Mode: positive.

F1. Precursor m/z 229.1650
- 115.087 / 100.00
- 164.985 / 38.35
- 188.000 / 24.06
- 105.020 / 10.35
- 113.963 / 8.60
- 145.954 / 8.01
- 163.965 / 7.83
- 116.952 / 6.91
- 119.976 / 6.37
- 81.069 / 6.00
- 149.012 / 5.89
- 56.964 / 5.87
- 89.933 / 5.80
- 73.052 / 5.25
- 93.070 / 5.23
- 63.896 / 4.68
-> Ion formula C10H21N4O2+; adduct and structure open. Elutes at 7.1 min.
Peak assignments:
- 115.087: C5H11N2O+
- 93.070: C7H9+
- 81.069: C6H9+

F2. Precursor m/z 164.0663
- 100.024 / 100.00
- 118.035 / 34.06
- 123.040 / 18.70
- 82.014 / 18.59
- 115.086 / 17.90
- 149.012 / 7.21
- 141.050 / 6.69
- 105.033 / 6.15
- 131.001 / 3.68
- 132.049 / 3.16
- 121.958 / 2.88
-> No annotation. Elutes at 7.0 min.

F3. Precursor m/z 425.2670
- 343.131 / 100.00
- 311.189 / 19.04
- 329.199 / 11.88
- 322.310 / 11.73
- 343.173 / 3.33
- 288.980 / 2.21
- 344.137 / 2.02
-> No annotation. Elutes at 7.0 min.

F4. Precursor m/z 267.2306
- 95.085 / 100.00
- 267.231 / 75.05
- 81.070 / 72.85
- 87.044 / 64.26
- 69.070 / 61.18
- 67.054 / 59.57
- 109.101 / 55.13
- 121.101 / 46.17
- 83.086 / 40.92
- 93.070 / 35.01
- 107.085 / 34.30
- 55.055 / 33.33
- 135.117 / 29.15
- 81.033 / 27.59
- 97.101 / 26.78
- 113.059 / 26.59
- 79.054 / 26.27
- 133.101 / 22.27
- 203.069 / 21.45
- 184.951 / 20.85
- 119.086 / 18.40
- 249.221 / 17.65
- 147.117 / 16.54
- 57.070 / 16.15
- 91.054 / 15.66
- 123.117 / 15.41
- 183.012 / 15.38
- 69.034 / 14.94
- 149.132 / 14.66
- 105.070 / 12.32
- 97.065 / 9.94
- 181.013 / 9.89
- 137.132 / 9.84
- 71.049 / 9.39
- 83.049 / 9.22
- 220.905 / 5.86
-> Ion formula C17H31O2+; adduct and structure open. Elutes at 7.3 min.
Peak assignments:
- 267.231: C17H31O2+ (precursor)
- 249.221: C17H29O+ (H2O lost)
- 149.132: C11H17+
- 137.132: C10H17+
- 135.117: C10H15+
- 133.101: C10H13+
- 123.117: C9H15+
- 121.101: C9H13+
- 119.086: C9H11+
- 113.059: C6H9O2+
- 109.101: C8H13+
- 107.085: C8H11+
- 105.070: C8H9+
- 97.101: C7H13+
- 97.065: C6H9O+
- 95.085: C7H11+
- 93.070: C7H9+
- 91.054: C7H7+
- 87.044: C4H7O2+
- 83.086: C6H11+
- 83.049: C5H7O+
- 81.070: C6H9+
- 81.033: C5H5O+
- 79.054: C6H7+
- 71.049: C4H7O+
- 69.070: C5H9+
- 69.034: C4H5O+
- 67.054: C5H7+
- 57.070: C4H9+
- 55.055: C4H7+

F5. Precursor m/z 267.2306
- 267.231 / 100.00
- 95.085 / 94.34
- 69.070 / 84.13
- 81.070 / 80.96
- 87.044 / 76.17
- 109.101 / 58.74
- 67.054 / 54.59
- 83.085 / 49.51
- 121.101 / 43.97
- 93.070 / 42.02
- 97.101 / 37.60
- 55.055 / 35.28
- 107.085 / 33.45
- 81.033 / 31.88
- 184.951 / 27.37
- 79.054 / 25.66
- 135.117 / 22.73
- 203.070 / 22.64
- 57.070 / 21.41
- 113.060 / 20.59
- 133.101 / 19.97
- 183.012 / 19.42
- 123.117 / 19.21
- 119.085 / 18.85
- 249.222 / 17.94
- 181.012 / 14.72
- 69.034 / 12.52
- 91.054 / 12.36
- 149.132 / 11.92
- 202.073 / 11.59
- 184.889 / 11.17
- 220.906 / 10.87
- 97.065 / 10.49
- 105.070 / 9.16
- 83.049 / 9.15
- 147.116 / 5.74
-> Ion formula C17H31O2+; adduct and structure open. Elutes at 7.2 min.
Peak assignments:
- 267.231: C17H31O2+ (precursor)
- 149.132: C11H17+
- 135.117: C10H15+
- 133.101: C10H13+
- 123.117: C9H15+
- 121.101: C9H13+
- 119.085: C9H11+
- 113.060: C6H9O2+
- 109.101: C8H13+
- 107.085: C8H11+
- 105.070: C8H9+
- 97.101: C7H13+
- 97.065: C6H9O+
- 95.085: C7H11+
- 93.070: C7H9+
- 91.054: C7H7+
- 87.044: C4H7O2+
- 83.085: C6H11+
- 83.049: C5H7O+
- 81.070: C6H9+
- 81.033: C5H5O+
- 79.054: C6H7+
- 69.070: C5H9+
- 69.034: C4H5O+
- 67.054: C5H7+
- 57.070: C4H9+
- 55.055: C4H7+

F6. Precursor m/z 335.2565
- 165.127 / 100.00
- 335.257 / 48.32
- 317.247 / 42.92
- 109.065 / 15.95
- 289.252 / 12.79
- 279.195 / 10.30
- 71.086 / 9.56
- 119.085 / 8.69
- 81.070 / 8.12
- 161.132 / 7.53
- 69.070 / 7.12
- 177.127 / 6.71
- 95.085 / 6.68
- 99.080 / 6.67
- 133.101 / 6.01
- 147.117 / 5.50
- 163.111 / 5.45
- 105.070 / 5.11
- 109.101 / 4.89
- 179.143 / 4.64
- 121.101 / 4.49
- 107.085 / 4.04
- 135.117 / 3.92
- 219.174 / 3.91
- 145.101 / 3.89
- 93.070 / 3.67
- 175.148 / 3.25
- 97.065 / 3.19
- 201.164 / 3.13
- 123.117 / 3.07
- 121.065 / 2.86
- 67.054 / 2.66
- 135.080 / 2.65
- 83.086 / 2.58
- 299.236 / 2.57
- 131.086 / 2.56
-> Ion formula C21H35O3+; adduct and structure open. Elutes at 7.4 min.
Peak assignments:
- 335.257: C21H35O3+ (precursor)
- 317.247: C21H33O2+ (H2O lost)
- 289.252: C20H33O+ (CH2O2 lost)
- 279.195: C17H27O3+ (C4H8 lost)
- 179.143: C12H19O+
- 177.127: C12H17O+
- 165.127: C11H17O+
- 163.111: C11H15O+
- 161.132: C12H17+
- 147.117: C11H15+
- 133.101: C10H13+
- 121.101: C9H13+
- 119.085: C9H11+
- 109.101: C8H13+
- 109.065: C7H9O+
- 107.085: C8H11+
- 105.070: C8H9+
- 99.080: C6H11O+
- 95.085: C7H11+
- 81.070: C6H9+
- 71.086: C5H11+
- 69.070: C5H9+

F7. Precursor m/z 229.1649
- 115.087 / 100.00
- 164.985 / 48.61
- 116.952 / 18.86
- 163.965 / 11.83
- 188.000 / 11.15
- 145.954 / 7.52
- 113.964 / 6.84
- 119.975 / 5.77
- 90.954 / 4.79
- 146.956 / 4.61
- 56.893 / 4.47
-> Ion formula C10H21N4O2+; adduct and structure open. Elutes at 7.4 min.
Peak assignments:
- 115.087: C5H11N2O+

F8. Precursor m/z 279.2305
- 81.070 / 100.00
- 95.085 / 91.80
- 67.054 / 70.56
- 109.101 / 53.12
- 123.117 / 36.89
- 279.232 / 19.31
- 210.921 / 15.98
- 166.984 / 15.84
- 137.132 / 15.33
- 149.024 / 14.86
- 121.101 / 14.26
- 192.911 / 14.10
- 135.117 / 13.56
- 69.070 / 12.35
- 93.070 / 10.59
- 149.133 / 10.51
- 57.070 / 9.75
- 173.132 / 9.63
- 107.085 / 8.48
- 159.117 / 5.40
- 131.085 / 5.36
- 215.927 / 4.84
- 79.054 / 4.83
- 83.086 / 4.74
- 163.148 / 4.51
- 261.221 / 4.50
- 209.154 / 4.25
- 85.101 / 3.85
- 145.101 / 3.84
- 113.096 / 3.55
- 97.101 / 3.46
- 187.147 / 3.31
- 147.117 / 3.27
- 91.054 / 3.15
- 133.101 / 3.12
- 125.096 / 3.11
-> Ion formula C18H31O2+; adduct and structure open. Elutes at 7.0 min.
Peak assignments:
- 279.232: C18H31O2+ (precursor)
- 261.221: C18H29O+ (H2O lost)
- 209.154: C13H21O2+ (C5H10 lost)
- 163.148: C12H19+
- 149.133: C11H17+
- 137.132: C10H17+
- 135.117: C10H15+
- 131.085: C10H11+
- 123.117: C9H15+
- 121.101: C9H13+
- 109.101: C8H13+
- 107.085: C8H11+
- 95.085: C7H11+
- 93.070: C7H9+
- 83.086: C6H11+
- 81.070: C6H9+
- 79.054: C6H7+
- 69.070: C5H9+
- 67.054: C5H7+
- 57.070: C4H9+

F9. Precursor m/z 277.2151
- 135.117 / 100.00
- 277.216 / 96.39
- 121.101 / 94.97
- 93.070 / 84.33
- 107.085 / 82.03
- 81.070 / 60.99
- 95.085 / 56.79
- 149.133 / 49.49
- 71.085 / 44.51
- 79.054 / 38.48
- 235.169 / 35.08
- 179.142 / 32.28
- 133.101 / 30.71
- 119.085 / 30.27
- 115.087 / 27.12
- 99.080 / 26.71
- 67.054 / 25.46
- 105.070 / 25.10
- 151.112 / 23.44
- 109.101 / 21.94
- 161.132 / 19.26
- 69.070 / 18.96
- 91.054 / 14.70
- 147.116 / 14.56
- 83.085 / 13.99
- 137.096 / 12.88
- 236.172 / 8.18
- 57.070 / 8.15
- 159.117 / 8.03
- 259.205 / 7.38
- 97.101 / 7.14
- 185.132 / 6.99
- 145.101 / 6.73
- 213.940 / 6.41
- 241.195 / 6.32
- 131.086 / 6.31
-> Ion formula C18H29O2+; adduct and structure open. Elutes at 7.2 min.
Peak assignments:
- 277.216: C18H29O2+ (precursor)
- 259.205: C18H27O+ (H2O lost)
- 241.195: C18H25+ (2 H2O lost)
- 235.169: C15H23O2+ (C3H6 lost)
- 179.142: C12H19O+ (C6H10O lost)
- 161.132: C12H17+
- 159.117: C12H15+
- 151.112: C10H15O+
- 149.133: C11H17+
- 147.116: C11H15+
- 145.101: C11H13+
- 137.096: C9H13O+
- 135.117: C10H15+
- 133.101: C10H13+
- 131.086: C10H11+
- 121.101: C9H13+
- 119.085: C9H11+
- 109.101: C8H13+
- 107.085: C8H11+
- 105.070: C8H9+
- 99.080: C6H11O+
- 97.101: C7H13+
- 95.085: C7H11+
- 93.070: C7H9+
- 91.054: C7H7+
- 83.085: C6H11+
- 81.070: C6H9+
- 79.054: C6H7+
- 71.085: C5H11+
- 69.070: C5H9+
- 67.054: C5H7+
- 57.070: C4H9+

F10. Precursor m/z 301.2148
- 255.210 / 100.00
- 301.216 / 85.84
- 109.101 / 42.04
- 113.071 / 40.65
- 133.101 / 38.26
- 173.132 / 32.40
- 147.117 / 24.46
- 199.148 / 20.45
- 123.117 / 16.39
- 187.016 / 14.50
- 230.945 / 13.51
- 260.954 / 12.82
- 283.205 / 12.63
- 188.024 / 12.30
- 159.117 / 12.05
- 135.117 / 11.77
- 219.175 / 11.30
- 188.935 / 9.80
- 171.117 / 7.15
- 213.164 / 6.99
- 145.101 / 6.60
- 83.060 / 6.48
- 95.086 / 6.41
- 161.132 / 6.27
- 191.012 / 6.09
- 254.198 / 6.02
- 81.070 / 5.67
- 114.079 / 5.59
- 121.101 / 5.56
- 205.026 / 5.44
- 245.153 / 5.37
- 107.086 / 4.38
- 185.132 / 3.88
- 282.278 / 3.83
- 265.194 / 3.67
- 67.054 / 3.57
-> Ion formula C20H29O2+; adduct and structure open. Elutes at 6.9 min.
Peak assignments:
- 301.216: C20H29O2+ (precursor)
- 283.205: C20H27O+ (H2O lost)
- 255.210: C19H27+ (CH2O2 lost)
- 245.153: C16H21O2+ (C4H8 lost)
- 213.164: C16H21+ (C4H8O2 lost)
- 199.148: C15H19+
- 173.132: C13H17+
- 171.117: C13H15+
- 161.132: C12H17+
- 159.117: C12H15+
- 147.117: C11H15+
- 145.101: C11H13+
- 135.117: C10H15+
- 133.101: C10H13+
- 123.117: C9H15+
- 121.101: C9H13+
- 109.101: C8H13+
- 107.086: C8H11+
- 95.086: C7H11+
- 81.070: C6H9+

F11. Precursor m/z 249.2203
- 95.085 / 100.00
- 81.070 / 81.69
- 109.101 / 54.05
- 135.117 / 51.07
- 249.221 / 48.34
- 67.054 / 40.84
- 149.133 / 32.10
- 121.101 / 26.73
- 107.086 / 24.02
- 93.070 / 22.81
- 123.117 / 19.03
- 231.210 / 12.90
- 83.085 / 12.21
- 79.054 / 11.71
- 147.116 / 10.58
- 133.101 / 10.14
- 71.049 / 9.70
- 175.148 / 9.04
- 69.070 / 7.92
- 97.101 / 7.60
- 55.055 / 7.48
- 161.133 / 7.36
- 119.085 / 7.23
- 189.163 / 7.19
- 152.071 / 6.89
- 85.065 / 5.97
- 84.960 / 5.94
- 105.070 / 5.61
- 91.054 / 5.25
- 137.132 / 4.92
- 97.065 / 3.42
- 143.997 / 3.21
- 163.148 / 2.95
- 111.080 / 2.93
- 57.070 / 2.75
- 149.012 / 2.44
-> Ion formula C17H29O+; adduct and structure open. Elutes at 6.9 min.
Peak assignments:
- 249.221: C17H29O+ (precursor)
- 231.210: C17H27+ (H2O lost)
- 189.163: C14H21+ (C3H8O lost)
- 175.148: C13H19+ (C4H10O lost)
- 161.133: C12H17+ (C5H12O lost)
- 149.133: C11H17+
- 147.116: C11H15+
- 137.132: C10H17+
- 135.117: C10H15+
- 133.101: C10H13+
- 123.117: C9H15+
- 121.101: C9H13+
- 119.085: C9H11+
- 109.101: C8H13+
- 107.086: C8H11+
- 105.070: C8H9+
- 97.101: C7H13+
- 95.085: C7H11+
- 93.070: C7H9+
- 91.054: C7H7+
- 85.065: C5H9O+
- 83.085: C6H11+
- 81.070: C6H9+
- 79.054: C6H7+
- 71.049: C4H7O+
- 69.070: C5H9+
- 67.054: C5H7+
- 55.055: C4H7+

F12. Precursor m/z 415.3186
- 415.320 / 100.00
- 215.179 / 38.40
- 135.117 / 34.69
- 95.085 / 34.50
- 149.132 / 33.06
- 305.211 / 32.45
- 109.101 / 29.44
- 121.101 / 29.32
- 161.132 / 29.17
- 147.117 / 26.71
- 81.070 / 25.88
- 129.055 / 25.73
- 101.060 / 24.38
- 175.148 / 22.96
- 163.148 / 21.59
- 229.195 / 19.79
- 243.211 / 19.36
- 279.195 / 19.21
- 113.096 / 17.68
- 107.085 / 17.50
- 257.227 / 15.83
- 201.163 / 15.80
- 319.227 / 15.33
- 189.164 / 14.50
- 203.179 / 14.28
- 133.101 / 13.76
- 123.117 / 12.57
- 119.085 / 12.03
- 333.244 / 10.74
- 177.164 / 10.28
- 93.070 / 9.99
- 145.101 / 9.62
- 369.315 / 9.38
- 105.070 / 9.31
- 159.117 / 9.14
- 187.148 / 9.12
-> Ion formula C27H43O3+; adduct and structure open. Elutes at 7.1 min.
Peak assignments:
- 415.320: C27H43O3+ (precursor)
- 369.315: C26H41O+ (CH2O2 lost)
- 319.227: C20H31O3+ (C7H12 lost)
- 305.211: C19H29O3+
- 279.195: C17H27O3+
- 257.227: C19H29+
- 243.211: C18H27+
- 229.195: C17H25+
- 215.179: C16H23+
- 203.179: C15H23+
- 201.163: C15H21+
- 189.164: C14H21+
- 187.148: C14H19+
- 177.164: C13H21+
- 175.148: C13H19+
- 163.148: C12H19+
- 161.132: C12H17+
- 159.117: C12H15+
- 149.132: C11H17+
- 147.117: C11H15+
- 145.101: C11H13+
- 135.117: C10H15+
- 133.101: C10H13+
- 129.055: C6H9O3+
- 123.117: C9H15+
- 121.101: C9H13+
- 119.085: C9H11+
- 113.096: C7H13O+
- 109.101: C8H13+
- 107.085: C8H11+
- 105.070: C8H9+
- 101.060: C5H9O2+
- 95.085: C7H11+
- 93.070: C7H9+
- 81.070: C6H9+

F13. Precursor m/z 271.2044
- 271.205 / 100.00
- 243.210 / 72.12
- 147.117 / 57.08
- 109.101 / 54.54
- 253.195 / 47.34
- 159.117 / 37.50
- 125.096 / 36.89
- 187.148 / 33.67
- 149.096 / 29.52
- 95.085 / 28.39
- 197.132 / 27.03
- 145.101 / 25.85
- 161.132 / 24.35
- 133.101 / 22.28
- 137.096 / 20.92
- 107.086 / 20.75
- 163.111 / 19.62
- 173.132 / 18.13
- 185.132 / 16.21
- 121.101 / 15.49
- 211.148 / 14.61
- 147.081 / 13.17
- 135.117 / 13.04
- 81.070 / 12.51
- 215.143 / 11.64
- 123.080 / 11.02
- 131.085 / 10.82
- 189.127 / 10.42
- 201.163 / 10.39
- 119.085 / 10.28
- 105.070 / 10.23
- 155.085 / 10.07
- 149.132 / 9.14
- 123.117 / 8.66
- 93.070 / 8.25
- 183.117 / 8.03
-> Ion formula C19H27O+; adduct and structure open. Elutes at 7.3 min.
Peak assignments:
- 271.205: C19H27O+ (precursor)
- 253.195: C19H25+ (H2O lost)
- 243.210: C18H27+ (CO lost)
- 215.143: C15H19O+ (C4H8 lost)
- 211.148: C16H19+ (C3H8O lost)
- 201.163: C15H21+ (C4H6O lost)
- 197.132: C15H17+ (C4H10O lost)
- 189.127: C13H17O+ (C6H10 lost)
- 187.148: C14H19+ (C5H8O lost)
- 185.132: C14H17+ (C5H10O lost)
- 183.117: C14H15+ (C5H12O lost)
- 173.132: C13H17+ (C6H10O lost)
- 163.111: C11H15O+
- 161.132: C12H17+
- 159.117: C12H15+
- 155.085: C12H11+
- 149.132: C11H17+
- 149.096: C10H13O+
- 147.117: C11H15+
- 147.081: C10H11O+
- 145.101: C11H13+
- 137.096: C9H13O+
- 135.117: C10H15+
- 133.101: C10H13+
- 131.085: C10H11+
- 125.096: C8H13O+
- 123.117: C9H15+
- 123.080: C8H11O+
- 121.101: C9H13+
- 119.085: C9H11+
- 109.101: C8H13+
- 107.086: C8H11+
- 105.070: C8H9+
- 95.085: C7H11+
- 93.070: C7H9+
- 81.070: C6H9+

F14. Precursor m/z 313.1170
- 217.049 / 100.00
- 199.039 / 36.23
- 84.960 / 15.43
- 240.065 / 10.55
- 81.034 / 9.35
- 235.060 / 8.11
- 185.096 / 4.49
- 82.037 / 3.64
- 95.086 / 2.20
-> Formula C17H16N2O4 ([M+H]+), rings plus double bonds: 11. No structure assigned. Elutes at 7.0 min.
Peak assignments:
- 240.065: C14H10NO3+ (C3H7NO lost)
- 217.049: C12H9O4+ (C5H8N2 lost)
- 199.039: C12H7O3+
- 185.096: C13H13O+
- 81.034: C5H5O+

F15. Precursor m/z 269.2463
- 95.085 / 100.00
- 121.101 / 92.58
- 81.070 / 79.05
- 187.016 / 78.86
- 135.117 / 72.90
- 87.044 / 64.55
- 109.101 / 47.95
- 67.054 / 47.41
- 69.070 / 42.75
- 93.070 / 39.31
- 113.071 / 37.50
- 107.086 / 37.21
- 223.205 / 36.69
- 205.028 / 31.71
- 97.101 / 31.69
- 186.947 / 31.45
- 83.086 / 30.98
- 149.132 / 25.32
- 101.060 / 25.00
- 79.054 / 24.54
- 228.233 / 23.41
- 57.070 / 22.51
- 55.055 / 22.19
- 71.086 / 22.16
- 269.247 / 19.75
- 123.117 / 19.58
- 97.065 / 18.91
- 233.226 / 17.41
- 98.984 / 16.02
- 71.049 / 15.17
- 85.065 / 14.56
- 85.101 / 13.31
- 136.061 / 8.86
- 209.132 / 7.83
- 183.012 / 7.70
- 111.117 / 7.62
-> Ion formula C17H33O2+; adduct and structure open. Elutes at 7.0 min.
Peak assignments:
- 269.247: C17H33O2+ (precursor)
- 233.226: C17H29+ (2 H2O lost)
- 223.205: C15H27O+ (C2H6O lost)
- 135.117: C10H15+
- 123.117: C9H15+
- 121.101: C9H13+
- 111.117: C8H15+
- 109.101: C8H13+
- 107.086: C8H11+
- 101.060: C5H9O2+
- 97.101: C7H13+
- 97.065: C6H9O+
- 95.085: C7H11+
- 93.070: C7H9+
- 87.044: C4H7O2+
- 85.101: C6H13+
- 85.065: C5H9O+
- 83.086: C6H11+
- 81.070: C6H9+
- 79.054: C6H7+
- 71.086: C5H11+
- 71.049: C4H7O+
- 69.070: C5H9+
- 67.054: C5H7+
- 57.070: C4H9+
- 55.055: C4H7+

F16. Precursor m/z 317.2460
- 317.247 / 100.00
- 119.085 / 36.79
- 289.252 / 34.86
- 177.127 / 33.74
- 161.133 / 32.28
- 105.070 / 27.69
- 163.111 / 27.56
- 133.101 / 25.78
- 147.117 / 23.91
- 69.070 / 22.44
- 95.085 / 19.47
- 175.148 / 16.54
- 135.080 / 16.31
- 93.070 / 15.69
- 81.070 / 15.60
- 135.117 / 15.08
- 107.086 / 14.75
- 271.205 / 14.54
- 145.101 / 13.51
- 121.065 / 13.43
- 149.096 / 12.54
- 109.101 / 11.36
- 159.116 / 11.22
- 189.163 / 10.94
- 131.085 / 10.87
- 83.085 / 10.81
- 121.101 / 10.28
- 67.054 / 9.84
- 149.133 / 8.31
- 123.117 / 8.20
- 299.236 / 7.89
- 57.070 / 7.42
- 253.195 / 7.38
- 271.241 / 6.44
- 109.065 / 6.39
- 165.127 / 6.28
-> Ion formula C21H33O2+; adduct and structure open. Elutes at 7.4 min.
Peak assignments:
- 317.247: C21H33O2+ (precursor)
- 299.236: C21H31O+ (H2O lost)
- 289.252: C20H33O+ (CO lost)
- 271.241: C20H31+ (CH2O2 lost)
- 271.205: C19H27O+ (C2H6O lost)
- 253.195: C19H25+ (C2H8O2 lost)
- 189.163: C14H21+
- 177.127: C12H17O+
- 175.148: C13H19+
- 165.127: C11H17O+
- 163.111: C11H15O+
- 161.133: C12H17+
- 159.116: C12H15+
- 149.133: C11H17+
- 149.096: C10H13O+
- 147.117: C11H15+
- 145.101: C11H13+
- 135.117: C10H15+
- 135.080: C9H11O+
- 133.101: C10H13+
- 131.085: C10H11+
- 123.117: C9H15+
- 121.101: C9H13+
- 121.065: C8H9O+
- 119.085: C9H11+
- 109.101: C8H13+
- 109.065: C7H9O+
- 107.086: C8H11+
- 105.070: C8H9+
- 95.085: C7H11+
- 93.070: C7H9+
- 83.085: C6H11+
- 81.070: C6H9+
- 69.070: C5H9+
- 67.054: C5H7+
- 57.070: C4H9+

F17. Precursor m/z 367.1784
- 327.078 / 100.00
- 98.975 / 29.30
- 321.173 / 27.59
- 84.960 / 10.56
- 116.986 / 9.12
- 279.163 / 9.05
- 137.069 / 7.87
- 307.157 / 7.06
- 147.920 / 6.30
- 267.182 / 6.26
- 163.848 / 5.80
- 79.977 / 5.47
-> Unassigned. Elutes at 7.0 min.

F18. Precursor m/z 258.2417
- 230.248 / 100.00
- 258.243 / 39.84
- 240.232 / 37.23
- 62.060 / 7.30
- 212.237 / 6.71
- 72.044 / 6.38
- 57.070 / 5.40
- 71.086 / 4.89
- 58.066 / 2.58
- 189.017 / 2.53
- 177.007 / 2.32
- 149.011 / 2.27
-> Ion C15H32NO2+, likely [M+H]+ of C15H31NO2; structure open. Elutes at 7.2 min.
Structure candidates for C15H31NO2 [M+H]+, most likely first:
- CCCCCCCCCCCCN(C=O)CCO (in silico) (0.20)
- something else (0.80)
Peak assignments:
- 258.243: C15H32NO2+ (precursor)
- 240.232: C15H30NO+ (H2O lost)
- 230.248: C14H32NO+ (CO lost)
- 212.237: C14H30N+ (CH2O2 lost)
- 72.044: C3H6NO+
- 71.086: C5H11+
- 62.060: C2H8NO+
- 57.070: C4H9+

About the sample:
Organism or sample type: Mandrillus sphinx
Instrument: Q Exactive
Study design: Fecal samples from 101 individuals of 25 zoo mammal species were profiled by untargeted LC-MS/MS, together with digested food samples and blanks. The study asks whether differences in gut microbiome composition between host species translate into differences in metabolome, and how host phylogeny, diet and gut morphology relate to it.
Method: LC-MS/MS, Q Exactive, DDA
Extract: 50% methanol
Material: feces
Study: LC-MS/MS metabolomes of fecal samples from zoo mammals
Keywords: Feces
Repository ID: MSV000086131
